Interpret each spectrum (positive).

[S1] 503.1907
59.049 2
89.060 8 C4H9O2+
99.044 6 C5H7O2+
105.034 17 C7H5O+
133.086 4 C6H13O3+
149.060 100 C9H9O2+
150.064 5
163.076 4 C10H11O2+
193.086 8 C11H13O3+
337.129 2
Annotation: Composition C26H31O10+; not identified further. Likely class: Benzene and substituted derivatives. It comes off at 6.0 min.

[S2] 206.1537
71.086 56 C5H11+
79.054 3 C6H7+
81.070 5 C6H9+
93.070 5 C7H9+
94.065 4 C6H8N+
95.086 5 C7H11+
99.080 33 C6H11O+
105.070 4 C8H9+
107.086 6 C8H11+
108.081 10 C7H10N+
109.101 3 C8H13+
115.964 5
119.085 3 C9H11+
121.101 5 C9H13+
133.101 4 C10H13+
147.080 3 C10H11O+
147.117 5 C11H15+
149.096 5 C10H13O+
164.143 40 C11H18N+
188.143 6 C13H18N+
189.164 4
206.154 100 precursor
Annotation: Composition C13H20NO+; not identified further. It comes off at 5.7 min.

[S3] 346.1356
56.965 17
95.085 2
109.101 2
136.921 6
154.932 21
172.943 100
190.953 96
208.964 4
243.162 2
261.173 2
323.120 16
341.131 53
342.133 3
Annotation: Unassigned. It comes off at 5.7 min.

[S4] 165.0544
72.937 8
81.070 4 C6H9+
90.948 4
95.086 5
105.034 9 C7H5O+
105.070 3
106.037 14
107.086 3
109.101 3
113.964 20
115.964 8
116.972 3
119.086 3
121.028 71 C7H5O2+
123.955 3
131.974 11
133.975 3
142.967 6
147.044 3 C9H7O2+
147.081 3
147.117 3
165.055 100 precursor
Annotation: Composition C9H9O3+; not identified further. It comes off at 6.0 min.

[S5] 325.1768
57.070 3
98.984 18 H4O4P+
110.984 3
138.979 40 C2H4O5P+
156.990 100 C2H6O6P+
213.052 36 C6H14O6P+
269.114 3
Annotation: Likely formula C14H29O6P ([M+H]+, ion C14H30O6P+). Likely class: Organic phosphonic acids and derivatives. It comes off at 6.3 min.

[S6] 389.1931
105.033 2
149.060 2
233.078 77 C11H14NaO4+
234.082 4
389.193 100 precursor
Annotation: Composition C20H30NaO6+; not identified further. It comes off at 5.9 min.

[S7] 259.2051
81.070 16 C6H9+
91.054 14 C7H7+
93.070 11 C7H9+
95.086 13 C7H11+
99.080 12 C6H11O+
105.070 28 C8H9+
119.086 16 C9H11+
131.086 15 C10H11+
133.101 16 C10H13+
143.086 19 C11H11+
145.101 31 C11H13+
147.117 22 C11H15+
157.101 15 C12H13+
159.117 16 C12H15+
161.133 32 C12H17+
171.117 19 C13H15+
173.133 26 C13H17+
185.133 17 C14H17+
199.148 18 C15H19+
201.164 23 C15H21+
241.195 36 C18H25+
259.206 100 precursor
Annotation: Composition C18H27O+; not identified further. It comes off at 5.7 min.

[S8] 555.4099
55.055 7 C4H7+
57.070 39 C4H9+
67.055 11 C5H7+
71.086 42 C5H11+
73.065 9 C4H9O+
81.070 8 C6H9+
83.086 12 C6H11+
85.101 44 C6H13+
87.044 14 C4H7O2+
89.060 100 C4H9O2+
95.086 11 C7H11+
97.101 8 C7H13+
109.101 9 C8H13+
117.091 4
125.096 14 C8H13O+
133.086 65 C6H13O3+
155.011 9
177.113 15 C8H17O4+
189.112 8 C9H17O4+
227.129 7 C12H19O4+
313.273 7
447.347 8
Annotation: Likely formula C28H58O10 ([M+H]+, ion C28H59O10+). Likely class: Organooxygen compounds. It comes off at 6.1 min.
Ranked candidates for C28H58O10 [M+H]+: CCCCCCCCCCOCCOCCOCCOCCOCCOCCOCCOCCOCCO: 52%; CC(C)CCCCCCCOCCOCCOCCOCCOCCOCCOCCOCCOCCO: 6%; other: 42%

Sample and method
Instrument: Q Exactive
Run type: blank
Method: C18 RP-UHPLC Q Exactive positive
Study: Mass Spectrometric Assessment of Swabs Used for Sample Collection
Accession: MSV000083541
